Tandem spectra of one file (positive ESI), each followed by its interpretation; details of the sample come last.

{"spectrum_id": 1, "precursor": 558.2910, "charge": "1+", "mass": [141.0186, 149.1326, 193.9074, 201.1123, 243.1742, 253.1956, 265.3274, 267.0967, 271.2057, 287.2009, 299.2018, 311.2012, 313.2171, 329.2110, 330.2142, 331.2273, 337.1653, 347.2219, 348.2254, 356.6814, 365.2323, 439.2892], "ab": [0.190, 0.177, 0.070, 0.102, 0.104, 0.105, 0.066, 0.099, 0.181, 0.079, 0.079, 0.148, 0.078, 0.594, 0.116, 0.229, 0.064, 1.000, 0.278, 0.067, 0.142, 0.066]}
Likely formula C27H40O11 ([M+NH4]+, ion C27H44NO11+). Likely class: Steroids and steroid derivatives. (p = 0.93). Eluted at 3.3 min.
Annotated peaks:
- 141.0186 C6H5O4+
- 149.1326 C11H17+
- 201.1123 C10H17O4+
- 243.1742 C17H23O+
- 253.1956 C19H25+
- 271.2057 C19H27O+
- 287.2009 C19H27O2+
- 299.2018 C20H27O2+
- 313.2171 C21H29O2+
- 329.2110 C21H29O3+
- 331.2273 C21H31O3+
- 337.1653 C18H25O6+
- 347.2219 C21H31O4+
- 365.2323 C21H33O5+
Candidates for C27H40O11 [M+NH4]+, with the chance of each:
- 0.18 CC12CCC(OC3OC(C(=O)O)C(O)C(O)C3O)CC1CCC1C2C(=O)CC2(C)C1CCC2(O)C(=O)CO
- 0.18 CC12CCC(O)CC1CCC1C2C(=O)CC2(C)C1CCC2(O)C(=O)COC1OC(C(=O)O)C(O)C(O)C1O
- 0.03 Tetrahydroaldosterone-3-glucuronide, CC12CCC(OC3OC(C(=O)O)C(O)C(O)C3O)CC1CCC1C2C2CC3(C(O)O2)C(C(=O)CO)CCC13
- 0.61 not listed

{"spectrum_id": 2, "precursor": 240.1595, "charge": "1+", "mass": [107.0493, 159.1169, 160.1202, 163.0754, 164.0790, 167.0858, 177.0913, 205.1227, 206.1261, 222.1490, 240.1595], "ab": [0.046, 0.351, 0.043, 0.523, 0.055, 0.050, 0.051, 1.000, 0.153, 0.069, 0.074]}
Composition C13H22NO3+; not identified further. Likely class: Phenylpropanoic acids. (p = 1.00). Eluted at 3.4 min.
Annotated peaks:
- 107.0493 C7H7O+
- 159.1169 C12H15+ (CH7NO3 lost)
- 163.0754 C10H11O2+ (C3H11NO lost)
- 177.0913 C11H13O2+ (C2H9NO lost)
- 205.1227 C13H17O2+ (H2O + NH3 lost)
- 222.1490 C13H20NO2+ (H2O lost)
- 240.1595 C13H22NO3+ (precursor)

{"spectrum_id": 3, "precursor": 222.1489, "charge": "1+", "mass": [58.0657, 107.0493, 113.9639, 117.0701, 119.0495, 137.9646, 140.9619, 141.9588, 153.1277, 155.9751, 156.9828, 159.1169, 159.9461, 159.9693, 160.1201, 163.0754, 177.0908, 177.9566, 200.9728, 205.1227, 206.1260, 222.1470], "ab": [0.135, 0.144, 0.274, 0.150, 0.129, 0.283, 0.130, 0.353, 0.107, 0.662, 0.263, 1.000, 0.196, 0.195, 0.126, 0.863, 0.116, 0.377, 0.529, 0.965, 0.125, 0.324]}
Composition C13H20NO2+; not identified further. (p = 1.00). Eluted at 3.4 min.
Annotated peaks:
- 107.0493 C7H7O+
- 117.0701 C9H9+
- 119.0495 C8H7O+
- 153.1277 C10H17O+ (C3H3NO lost)
- 159.1169 C12H15+ (CH5NO2 lost)
- 163.0754 C10H11O2+ (C3H9N lost)
- 177.0908 C11H13O2+ (C2H7N lost)
- 205.1227 C13H17O2+ (NH3 lost)
- 222.1470 C13H20NO2+ (precursor)

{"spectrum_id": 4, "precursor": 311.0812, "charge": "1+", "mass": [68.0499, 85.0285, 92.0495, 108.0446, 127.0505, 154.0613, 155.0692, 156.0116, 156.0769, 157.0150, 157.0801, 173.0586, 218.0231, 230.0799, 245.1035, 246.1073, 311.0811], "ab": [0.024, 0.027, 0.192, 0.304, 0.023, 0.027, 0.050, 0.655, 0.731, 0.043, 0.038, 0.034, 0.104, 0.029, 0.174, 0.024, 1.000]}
[M+H]+, C12H14N4O4S, c1(N)ccc(S(=O)(=O)Nc2cc(OC)nc(OC)n2)cc1, Sulfadimethoxine [level 2] Alternative with the same formula: Sulfadoxine (COc1ncnc(NS(=O)(=O)c2ccc(N)cc2)c1OC). Belongs to Benzenoids > Benzene and substituted derivatives. Eluted at 3.4 min.
Annotated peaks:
- 92.0495 C6H6N+
- 108.0446 C6H6NO+
- 127.0505 C5H7N2O2+
- 154.0613 C6H8N3O2+
- 156.0116 C6H6NO2S+
- 156.0769 C6H10N3O2+
- 218.0231 C6H8N3O4S+ (C6H7N lost)
- 245.1035 C12H13N4O2+ (H2O2S lost)
- 311.0811 C12H15N4O4S+ (precursor)

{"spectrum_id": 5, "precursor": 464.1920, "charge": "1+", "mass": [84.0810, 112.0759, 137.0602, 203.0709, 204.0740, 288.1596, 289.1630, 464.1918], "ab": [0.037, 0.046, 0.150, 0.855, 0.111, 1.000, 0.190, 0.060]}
Likely formula C23H29NO9 ([M+H]+, ion C23H30NO9+). Likely class: Organooxygen compounds. (p = 0.98). Eluted at 3.4 min.
Annotated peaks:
- 112.0759 C6H10NO+
- 137.0602 C8H9O2+
- 203.0709 C12H11O3+
- 288.1596 C17H22NO3+
- 464.1918 C23H30NO9+ (precursor)
Candidates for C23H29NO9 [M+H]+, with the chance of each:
- 0.21 COc1cc(C=CC=CC(=O)N2CCCCC2)ccc1OC1OC(C(=O)O)C(O)C(O)C1O (in silico)
- 0.03 COc1ccc(C=CC=CC(=O)N2CCCCC2)cc1OC1OC(C(=O)O)C(O)C(O)C1O (in silico)
- 0.76 not listed

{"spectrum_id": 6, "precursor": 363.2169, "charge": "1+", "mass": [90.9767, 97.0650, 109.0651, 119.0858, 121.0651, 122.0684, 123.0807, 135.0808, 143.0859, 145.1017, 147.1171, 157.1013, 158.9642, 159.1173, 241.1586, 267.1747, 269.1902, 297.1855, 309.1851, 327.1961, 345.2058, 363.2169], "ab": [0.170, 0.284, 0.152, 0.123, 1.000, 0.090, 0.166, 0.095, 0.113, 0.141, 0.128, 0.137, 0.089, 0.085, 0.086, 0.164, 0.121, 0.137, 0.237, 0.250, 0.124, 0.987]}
[M+H]+ of Hydrocortisone (C21H30O5); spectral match. CC12CCC(=O)C=C1CCC1C2C(O)CC2(C)C1CCC2(O)C(=O)CO No standard was run, so an isomer is possible. Compound class: Lipids and lipid-like molecules > Steroids and steroid derivatives. Eluted at 3.4 min.
Annotated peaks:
- 97.0650 C6H9O+
- 109.0651 C7H9O+
- 119.0858 C9H11+
- 121.0651 C8H9O+
- 123.0807 C8H11O+
- 135.0808 C9H11O+
- 143.0859 C11H11+
- 145.1017 C11H13+
- 147.1171 C11H15+
- 157.1013 C12H13+
- 159.1173 C12H15+
- 241.1586 C17H21O+
- 267.1747 C19H23O+ (C2H8O4 lost)
- 269.1902 C19H25O+ (C2H6O4 lost)
- 297.1855 C20H25O2+ (CH6O3 lost)
- 309.1851 C21H25O2+ (3 H2O lost)
- 327.1961 C21H27O3+ (2 H2O lost)
- 345.2058 C21H29O4+ (H2O lost)
- 363.2169 C21H31O5+ (precursor)

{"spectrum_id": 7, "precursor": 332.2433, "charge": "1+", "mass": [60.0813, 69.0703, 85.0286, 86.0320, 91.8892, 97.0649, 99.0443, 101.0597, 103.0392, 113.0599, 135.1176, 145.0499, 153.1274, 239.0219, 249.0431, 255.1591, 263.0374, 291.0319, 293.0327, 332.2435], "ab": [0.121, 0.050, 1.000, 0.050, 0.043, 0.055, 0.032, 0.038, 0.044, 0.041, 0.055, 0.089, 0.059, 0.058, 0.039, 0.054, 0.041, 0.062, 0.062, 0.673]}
acylcarnitine; CAR 10:0;O; C17H33NO5; [M+H]+. The places of the oxygens and of any double bond are not determined. Eluted at 3.5 min.
Annotated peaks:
- 60.0813 C3H10N+
- 69.0703 C5H9+
- 85.0286 C4H5O2+
- 97.0649 C6H9O+
- 103.0392 C4H7O3+
- 113.0599 C6H9O2+
- 135.1176 C10H15+
- 145.0499 C6H9O4+
- 153.1274 C10H17O+
- 255.1591 C14H23O4+ (C3H11NO lost)
- 332.2435 C17H34NO5+ (precursor)

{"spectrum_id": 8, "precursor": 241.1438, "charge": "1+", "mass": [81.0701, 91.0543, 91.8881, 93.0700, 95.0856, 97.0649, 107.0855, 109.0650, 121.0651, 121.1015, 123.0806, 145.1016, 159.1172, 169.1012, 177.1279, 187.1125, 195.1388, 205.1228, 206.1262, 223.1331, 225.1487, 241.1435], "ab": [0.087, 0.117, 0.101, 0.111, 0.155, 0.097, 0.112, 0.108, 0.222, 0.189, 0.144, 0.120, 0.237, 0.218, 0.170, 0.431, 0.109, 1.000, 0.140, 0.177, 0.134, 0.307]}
Likely formula C13H20O4 ([M+H]+, ion C13H21O4+). (p = 0.77). Eluted at 3.5 min.
Annotated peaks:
- 81.0701 C6H9+
- 91.0543 C7H7+
- 93.0700 C7H9+
- 95.0856 C7H11+
- 97.0649 C6H9O+
- 107.0855 C8H11+
- 109.0650 C7H9O+
- 121.0651 C8H9O+
- 121.1015 C9H13+
- 123.0806 C8H11O+
- 145.1016 C11H13+ (C2H8O4 lost)
- 159.1172 C12H15+ (CH6O4 lost)
- 169.1012 C13H13+ (H8O4 lost)
- 177.1279 C12H17O+ (CH2O2 + H2O lost)
- 187.1125 C13H15O+ (3 H2O lost)
- 195.1388 C12H19O2+ (CH2O2 lost)
- 205.1228 C13H17O2+ (2 H2O lost)
- 223.1331 C13H19O3+ (H2O lost)
- 241.1435 C13H21O4+ (precursor)

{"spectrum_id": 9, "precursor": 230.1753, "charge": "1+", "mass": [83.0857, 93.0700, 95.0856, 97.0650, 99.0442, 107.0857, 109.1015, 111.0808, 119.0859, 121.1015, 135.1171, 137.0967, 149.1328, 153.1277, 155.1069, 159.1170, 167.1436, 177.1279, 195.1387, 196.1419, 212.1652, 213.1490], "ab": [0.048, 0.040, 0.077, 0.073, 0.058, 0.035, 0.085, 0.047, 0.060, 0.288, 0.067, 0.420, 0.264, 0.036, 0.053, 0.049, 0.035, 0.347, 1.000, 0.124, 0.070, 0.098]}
Likely formula C12H20O3 ([M+NH4]+, ion C12H24NO3+). Likely class: Lactones. (p = 0.95). Eluted at 3.6 min.
Annotated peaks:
- 83.0857 C6H11+
- 93.0700 C7H9+
- 95.0856 C7H11+
- 97.0650 C6H9O+
- 99.0442 C5H7O2+
- 109.1015 C8H13+
- 111.0808 C7H11O+
- 119.0859 C9H11+
- 121.1015 C9H13+
- 135.1171 C10H15+ (C2H9NO3 lost)
- 137.0967 C9H13O+ (C3H11NO2 lost)
- 149.1328 C11H17+ (CH7NO3 lost)
- 155.1069 C9H15O2+ (C3H9NO lost)
- 159.1170 C12H15+ (H9NO3 lost)
- 177.1279 C12H17O+ (2 H2O + NH3 lost)
- 195.1387 C12H19O2+ (H2O + NH3 lost)
- 212.1652 C12H22NO2+ (H2O lost)
- 213.1490 C12H21O3+ (NH3 lost)

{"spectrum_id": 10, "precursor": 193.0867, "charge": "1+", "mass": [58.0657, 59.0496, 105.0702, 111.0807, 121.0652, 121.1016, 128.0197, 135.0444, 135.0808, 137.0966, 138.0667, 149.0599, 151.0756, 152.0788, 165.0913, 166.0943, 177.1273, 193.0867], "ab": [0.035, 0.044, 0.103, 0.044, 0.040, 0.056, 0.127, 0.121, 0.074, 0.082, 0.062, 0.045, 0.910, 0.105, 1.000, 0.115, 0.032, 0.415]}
Composition C11H13O3+; not identified further. (p = 0.94). Eluted at 3.6 min.
Annotated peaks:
- 59.0496 C3H7O+
- 105.0702 C8H9+ (C3H4O3 lost)
- 111.0807 C7H11O+ (C4H2O2 lost)
- 121.0652 C8H9O+ (C3H4O2 lost)
- 121.1016 C9H13+ (C2O3 lost)
- 135.0444 C8H7O2+ (C3H6O lost)
- 135.0808 C9H11O+ (C2H2O2 lost)
- 137.0966 C9H13O+ (C2O2 lost)
- 149.0599 C9H9O2+ (C2H4O lost)
- 151.0756 C9H11O2+ (C2H2O lost)
- 165.0913 C10H13O2+ (CO lost)
- 193.0867 C11H13O3+ (precursor)
Candidates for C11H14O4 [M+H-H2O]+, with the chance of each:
- 0.07 COc1ccc(CCC(=O)O)cc1OC
- 0.03 COc1ccc(OC)c(CCC(=O)O)c1
- 0.90 not listed

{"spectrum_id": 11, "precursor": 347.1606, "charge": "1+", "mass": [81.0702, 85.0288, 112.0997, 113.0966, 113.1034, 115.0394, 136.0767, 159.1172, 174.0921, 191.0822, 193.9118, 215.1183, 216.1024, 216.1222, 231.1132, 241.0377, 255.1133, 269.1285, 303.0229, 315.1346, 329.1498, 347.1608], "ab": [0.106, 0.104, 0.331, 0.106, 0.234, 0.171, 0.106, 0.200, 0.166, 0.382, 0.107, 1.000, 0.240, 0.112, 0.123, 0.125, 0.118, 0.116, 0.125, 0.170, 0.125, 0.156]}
Ion formula probably C18H23N2O5+. (p = 0.86). Eluted at 3.6 min.
Annotated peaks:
- 81.0702 C6H9+
- 85.0288 C4H5O2+
- 113.0966 C7H13O+
- 115.0394 C5H7O3+
- 136.0767 C8H10NO+
- 159.1172 C12H15+
- 174.0921 C11H12NO+
- 191.0822 C10H11N2O2+
- 215.1183 C13H15N2O+
- 216.1024 C13H14NO2+
- 231.1132 C13H15N2O2+
- 255.1133 C15H15N2O2+ (C3H8O3 lost)
- 269.1285 C16H17N2O2+ (C2H6O3 lost)
- 315.1346 C17H19N2O4+ (CH4O lost)
- 329.1498 C18H21N2O4+ (H2O lost)
- 347.1608 C18H23N2O5+ (precursor)

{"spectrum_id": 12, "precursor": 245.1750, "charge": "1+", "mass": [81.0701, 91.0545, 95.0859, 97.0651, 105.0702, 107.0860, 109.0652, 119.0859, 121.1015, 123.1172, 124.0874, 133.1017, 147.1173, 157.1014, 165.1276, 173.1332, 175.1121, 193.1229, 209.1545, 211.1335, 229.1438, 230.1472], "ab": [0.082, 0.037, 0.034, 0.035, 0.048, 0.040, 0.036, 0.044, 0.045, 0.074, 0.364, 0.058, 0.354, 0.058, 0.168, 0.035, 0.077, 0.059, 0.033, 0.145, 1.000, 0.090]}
Likely formula C13H24O4 ([M+H]+, ion C13H25O4+). (p = 0.98). Eluted at 3.6 min.
Annotated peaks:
- 81.0701 C6H9+
- 105.0702 C8H9+
- 107.0860 C8H11+
- 119.0859 C9H11+
- 121.1015 C9H13+
- 123.1172 C9H15+
- 133.1017 C10H13+
- 147.1173 C11H15+ (C2H10O4 lost)
- 157.1014 C12H13+ (CH12O4 lost)
- 165.1276 C11H17O+ (C2H8O3 lost)
- 175.1121 C12H15O+ (CH10O3 lost)
- 193.1229 C12H17O2+ (CH8O2 lost)
- 211.1335 C12H19O3+ (CH6O lost)
- 229.1438 C12H21O4+ (CH4 lost)
Candidates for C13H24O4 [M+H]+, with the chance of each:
- 0.20 Brassylic acid, O=C(O)CCCCCCCCCCCC(=O)O
- 0.80 not listed

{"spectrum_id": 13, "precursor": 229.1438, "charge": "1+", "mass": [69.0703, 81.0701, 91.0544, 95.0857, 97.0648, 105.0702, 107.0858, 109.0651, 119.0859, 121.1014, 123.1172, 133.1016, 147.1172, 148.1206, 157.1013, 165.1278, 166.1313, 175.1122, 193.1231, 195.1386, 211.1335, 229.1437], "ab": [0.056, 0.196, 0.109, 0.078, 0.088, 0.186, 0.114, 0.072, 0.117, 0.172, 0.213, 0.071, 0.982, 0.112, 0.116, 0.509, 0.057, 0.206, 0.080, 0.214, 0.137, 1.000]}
Tentative: FA 12:2;O2 (C12H20O4, [M+H]+). Class: fatty acid. May be an in-source fragment of scan 12. Eluted at 3.6 min.
Annotated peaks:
- 69.0703 C5H9+
- 81.0701 C6H9+
- 91.0544 C7H7+
- 95.0857 C7H11+
- 97.0648 C6H9O+
- 105.0702 C8H9+
- 107.0858 C8H11+
- 109.0651 C7H9O+
- 119.0859 C9H11+
- 121.1014 C9H13+
- 123.1172 C9H15+
- 133.1016 C10H13+ (C2H8O4 lost)
- 147.1172 C11H15+ (CH6O4 lost)
- 157.1013 C12H13+ (H8O4 lost)
- 165.1278 C11H17O+ (CH2O2 + H2O lost)
- 175.1122 C12H15O+ (3 H2O lost)
- 193.1231 C12H17O2+ (2 H2O lost)
- 229.1437 C12H21O4+ (precursor)

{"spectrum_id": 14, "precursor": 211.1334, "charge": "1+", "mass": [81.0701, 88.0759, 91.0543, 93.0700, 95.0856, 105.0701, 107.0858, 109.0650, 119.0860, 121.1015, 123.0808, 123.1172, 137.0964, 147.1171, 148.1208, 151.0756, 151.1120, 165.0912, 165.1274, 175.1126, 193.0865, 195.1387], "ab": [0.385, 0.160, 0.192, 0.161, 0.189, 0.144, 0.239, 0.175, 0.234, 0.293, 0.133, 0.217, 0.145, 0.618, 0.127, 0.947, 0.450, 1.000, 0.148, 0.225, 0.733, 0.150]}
Composition C12H19O3+; not identified further. (p = 1.00). Eluted at 3.7 min.
Annotated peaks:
- 81.0701 C6H9+
- 91.0543 C7H7+
- 93.0700 C7H9+
- 95.0856 C7H11+
- 105.0701 C8H9+
- 107.0858 C8H11+
- 109.0650 C7H9O+
- 119.0860 C9H11+ (C3H8O3 lost)
- 121.1015 C9H13+ (C3H6O3 lost)
- 123.0808 C8H11O+ (C4H8O2 lost)
- 123.1172 C9H15+ (C3H4O3 lost)
- 137.0964 C9H13O+ (C3H6O2 lost)
- 147.1171 C11H15+ (CH2O2 + H2O lost)
- 151.0756 C9H11O2+ (C3H8O lost)
- 151.1120 C10H15O+ (C2H4O2 lost)
- 165.0912 C10H13O2+ (C2H6O lost)
- 165.1274 C11H17O+ (CH2O2 lost)
- 175.1126 C12H15O+ (2 H2O lost)

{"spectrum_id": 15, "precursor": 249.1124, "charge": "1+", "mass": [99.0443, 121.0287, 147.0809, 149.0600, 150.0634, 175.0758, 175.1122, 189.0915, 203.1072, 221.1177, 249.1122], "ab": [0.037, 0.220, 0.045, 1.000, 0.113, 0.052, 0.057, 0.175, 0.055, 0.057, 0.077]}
Composition C14H17O4+; not identified further. (p = 1.00). Eluted at 3.7 min.
Annotated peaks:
- 121.0287 C7H5O2+
- 147.0809 C10H11O+
- 149.0600 C9H9O2+
- 175.0758 C11H11O2+ (C3H6O2 lost)
- 175.1122 C12H15O+ (C2H2O3 lost)
- 189.0915 C12H13O2+ (C2H4O2 lost)
- 203.1072 C13H15O2+ (CH2O2 lost)
- 221.1177 C13H17O3+ (CO lost)
- 249.1122 C14H17O4+ (precursor)

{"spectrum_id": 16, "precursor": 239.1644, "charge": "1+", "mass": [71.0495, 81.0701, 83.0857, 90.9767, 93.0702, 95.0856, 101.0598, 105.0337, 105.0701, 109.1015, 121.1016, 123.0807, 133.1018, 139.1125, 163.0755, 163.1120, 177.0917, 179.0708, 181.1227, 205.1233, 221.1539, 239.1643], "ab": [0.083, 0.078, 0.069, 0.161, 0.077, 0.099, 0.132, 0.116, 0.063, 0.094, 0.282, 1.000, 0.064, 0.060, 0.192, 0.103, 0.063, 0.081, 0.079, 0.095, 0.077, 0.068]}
Composition C14H23O3+; not identified further. (p = 1.00). Eluted at 3.7 min.
Annotated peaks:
- 71.0495 C4H7O+
- 81.0701 C6H9+
- 83.0857 C6H11+
- 93.0702 C7H9+
- 95.0856 C7H11+
- 101.0598 C5H9O2+
- 105.0337 C7H5O+
- 105.0701 C8H9+
- 109.1015 C8H13+
- 121.1016 C9H13+
- 123.0807 C8H11O+
- 133.1018 C10H13+
- 139.1125 C9H15O+
- 163.1120 C11H15O+ (C3H8O2 lost)
- 177.0917 C11H13O2+ (C3H10O lost)
- 181.1227 C11H17O2+ (C3H6O lost)
- 205.1233 C13H17O2+ (CH6O lost)
- 221.1539 C14H21O2+ (H2O lost)
- 239.1643 C14H23O3+ (precursor)

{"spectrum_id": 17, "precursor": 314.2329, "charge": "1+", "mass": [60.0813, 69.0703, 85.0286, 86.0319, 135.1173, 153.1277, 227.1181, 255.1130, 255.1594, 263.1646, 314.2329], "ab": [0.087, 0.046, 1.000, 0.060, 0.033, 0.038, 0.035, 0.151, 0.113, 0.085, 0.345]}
acylcarnitine; CAR 10:1; C17H31NO4; [M+H]+. Eluted at 3.7 min.
Annotated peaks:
- 60.0813 C3H10N+
- 69.0703 C5H9+
- 85.0286 C4H5O2+
- 255.1594 C14H23O4+ (C3H9N lost)
- 314.2329 C17H32NO4+ (precursor)

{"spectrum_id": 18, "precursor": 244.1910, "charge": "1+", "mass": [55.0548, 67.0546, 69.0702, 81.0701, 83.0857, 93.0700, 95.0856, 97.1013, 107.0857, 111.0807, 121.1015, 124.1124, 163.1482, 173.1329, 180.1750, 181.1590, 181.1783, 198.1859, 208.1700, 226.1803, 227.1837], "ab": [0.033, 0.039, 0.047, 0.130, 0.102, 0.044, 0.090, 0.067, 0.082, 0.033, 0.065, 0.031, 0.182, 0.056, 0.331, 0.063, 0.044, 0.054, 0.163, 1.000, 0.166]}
Likely formula C13H25NO3 ([M+H]+, ion C13H26NO3+). Likely class: Fatty Acyls. (p = 0.98). Eluted at 3.8 min.
Annotated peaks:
- 69.0702 C5H9+
- 81.0701 C6H9+
- 83.0857 C6H11+
- 93.0700 C7H9+
- 95.0856 C7H11+
- 97.1013 C7H13+
- 107.0857 C8H11+
- 121.1015 C9H13+
- 163.1482 C12H19+ (CH7NO3 lost)
- 173.1329 C13H17+ (H9NO3 lost)
- 180.1750 C12H22N+ (CH2O2 + H2O lost)
- 181.1590 C12H21O+ (CH5NO2 lost)
- 198.1859 C12H24NO+ (CH2O2 lost)
- 208.1700 C13H22NO+ (2 H2O lost)
- 226.1803 C13H24NO2+ (H2O lost)
Candidates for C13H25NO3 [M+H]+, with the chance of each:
- 0.21 13-amino-13-oxotridecanoic acid, NC(=O)CCCCCCCCCCCC(=O)O (in silico)
- 0.79 not listed

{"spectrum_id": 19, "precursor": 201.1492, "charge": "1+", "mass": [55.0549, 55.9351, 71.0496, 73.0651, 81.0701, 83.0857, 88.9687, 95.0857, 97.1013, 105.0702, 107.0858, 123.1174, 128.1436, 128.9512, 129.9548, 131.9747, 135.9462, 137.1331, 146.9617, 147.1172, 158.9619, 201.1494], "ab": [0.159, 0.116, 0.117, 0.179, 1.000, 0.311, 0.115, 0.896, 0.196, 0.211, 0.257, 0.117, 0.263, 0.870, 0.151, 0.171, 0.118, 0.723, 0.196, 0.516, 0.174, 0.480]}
Likely formula C11H20O3 ([M+H]+, ion C11H21O3+). (p = 0.93). Eluted at 3.8 min.
Annotated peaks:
- 55.0549 C4H7+
- 71.0496 C4H7O+
- 73.0651 C4H9O+
- 81.0701 C6H9+
- 83.0857 C6H11+
- 95.0857 C7H11+
- 97.1013 C7H13+
- 105.0702 C8H9+ (C3H12O3 lost)
- 107.0858 C8H11+ (C3H10O3 lost)
- 123.1174 C9H15+ (C2H6O3 lost)
- 137.1331 C10H17+ (CH2O2 + H2O lost)
- 147.1172 C11H15+ (3 H2O lost)
- 201.1494 C11H21O3+ (precursor)
Candidates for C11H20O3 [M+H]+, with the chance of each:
- 0.10 9-acetyl pelargonic acid, CC(=O)CCCCCCCCC(=O)O
- 0.90 not listed

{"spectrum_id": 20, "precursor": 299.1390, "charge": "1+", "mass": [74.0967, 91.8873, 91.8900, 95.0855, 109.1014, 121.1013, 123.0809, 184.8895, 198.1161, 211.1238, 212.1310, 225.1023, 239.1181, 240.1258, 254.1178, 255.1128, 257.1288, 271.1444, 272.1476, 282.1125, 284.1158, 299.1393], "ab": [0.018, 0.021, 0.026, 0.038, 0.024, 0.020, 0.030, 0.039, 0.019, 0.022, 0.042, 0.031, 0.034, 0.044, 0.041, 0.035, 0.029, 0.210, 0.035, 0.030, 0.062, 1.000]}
Ion formula probably C17H19N2O3+. (p = 0.52). Eluted at 3.8 min.
Annotated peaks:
- 74.0967 C4H12N+
- 95.0855 C7H11+
- 109.1014 C8H13+
- 121.1013 C9H13+
- 123.0809 C8H11O+
- 211.1238 C14H15N2+ (C3H4O3 lost)
- 212.1310 C14H16N2+•
- 225.1023 C14H13N2O+ (C3H6O2 lost)
- 239.1181 C15H15N2O+ (C2H4O2 lost)
- 240.1258 C15H16N2O+•
- 254.1178 C16H16NO2+ (CH3NO lost)
- 255.1128 C15H15N2O2+ (C2H4O lost)
- 257.1288 C15H17N2O2+ (C2H2O lost)
- 271.1444 C16H19N2O2+ (CO lost)
- 282.1125 C17H16NO3+ (NH3 lost)
- 284.1158 C16H16N2O3+•
- 299.1393 C17H19N2O3+ (precursor)

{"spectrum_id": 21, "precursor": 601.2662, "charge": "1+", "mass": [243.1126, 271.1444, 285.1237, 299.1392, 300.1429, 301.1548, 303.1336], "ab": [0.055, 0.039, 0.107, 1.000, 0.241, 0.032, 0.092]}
Composition C33H37N4O7+; not identified further. Likely class: Tetrapyrroles and derivatives. (p = 0.95). Eluted at 3.8 min.
Annotated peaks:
- 243.1126 C14H15N2O2+
- 285.1237 C16H17N2O3+
- 299.1392 C17H19N2O3+
- 303.1336 C16H19N2O4+

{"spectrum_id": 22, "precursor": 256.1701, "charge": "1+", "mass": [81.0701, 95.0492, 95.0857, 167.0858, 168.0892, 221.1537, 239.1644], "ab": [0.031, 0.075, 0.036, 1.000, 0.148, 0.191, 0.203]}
Composition C17H22NO+; not identified further. Likely class: Benzene and substituted derivatives. (p = 1.00). Eluted at 3.8 min.
Annotated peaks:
- 95.0492 C6H7O+
- 167.0858 C13H11+ (C4H11NO lost)

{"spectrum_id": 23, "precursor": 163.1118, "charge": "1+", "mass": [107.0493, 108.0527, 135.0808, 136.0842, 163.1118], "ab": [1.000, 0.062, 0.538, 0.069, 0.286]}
Composition C11H15O+; not identified further. (p = 1.00). Eluted at 3.9 min.
Annotated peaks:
- 107.0493 C7H7O+ (C4H8 lost)
- 135.0808 C9H11O+ (C2H4 lost)
- 163.1118 C11H15O+ (precursor)
Candidates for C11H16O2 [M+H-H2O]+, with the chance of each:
- 0.18 1-(4-ethoxyphenyl)propan-1-ol, CCOc1ccc(C(O)CC)cc1
- 0.82 not listed

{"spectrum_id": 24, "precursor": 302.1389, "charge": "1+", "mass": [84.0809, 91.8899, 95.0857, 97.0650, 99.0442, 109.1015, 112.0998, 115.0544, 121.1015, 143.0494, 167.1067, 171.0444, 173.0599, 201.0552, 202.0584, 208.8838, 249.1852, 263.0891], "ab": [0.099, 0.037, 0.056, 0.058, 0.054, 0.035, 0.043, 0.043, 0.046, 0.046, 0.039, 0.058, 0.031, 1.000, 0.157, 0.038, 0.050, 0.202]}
Composition C17H20NO4+; not identified further. Likely class: Benzodioxoles. (p = 1.00). Eluted at 3.9 min.
Annotated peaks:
- 84.0809 C5H10N+
- 95.0857 C7H11+
- 97.0650 C6H9O+
- 99.0442 C5H7O2+
- 115.0544 C9H7+
- 121.1015 C9H13+
- 143.0494 C10H7O+
- 171.0444 C11H7O2+
- 201.0552 C12H9O3+

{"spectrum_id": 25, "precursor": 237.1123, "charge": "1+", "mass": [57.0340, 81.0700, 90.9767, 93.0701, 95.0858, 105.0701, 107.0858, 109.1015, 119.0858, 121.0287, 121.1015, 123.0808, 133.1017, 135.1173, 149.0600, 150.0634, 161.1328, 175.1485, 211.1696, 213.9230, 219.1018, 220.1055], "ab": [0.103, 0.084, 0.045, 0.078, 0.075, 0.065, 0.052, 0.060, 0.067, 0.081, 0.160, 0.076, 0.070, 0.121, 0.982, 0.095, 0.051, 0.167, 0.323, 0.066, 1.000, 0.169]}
Composition C13H17O4+; not identified further. (p = 1.00). Eluted at 3.9 min.
Annotated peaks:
- 57.0340 C3H5O+
- 81.0700 C6H9+
- 93.0701 C7H9+
- 95.0858 C7H11+
- 105.0701 C8H9+
- 107.0858 C8H11+
- 109.1015 C8H13+
- 119.0858 C9H11+
- 121.0287 C7H5O2+
- 121.1015 C9H13+
- 123.0808 C8H11O+
- 133.1017 C10H13+
- 135.1173 C10H15+
- 149.0600 C9H9O2+ (C4H8O2 lost)
- 219.1018 C13H15O3+ (H2O lost)

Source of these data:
Organism: Homo sapiens
Acquired on: Q Exactive
Study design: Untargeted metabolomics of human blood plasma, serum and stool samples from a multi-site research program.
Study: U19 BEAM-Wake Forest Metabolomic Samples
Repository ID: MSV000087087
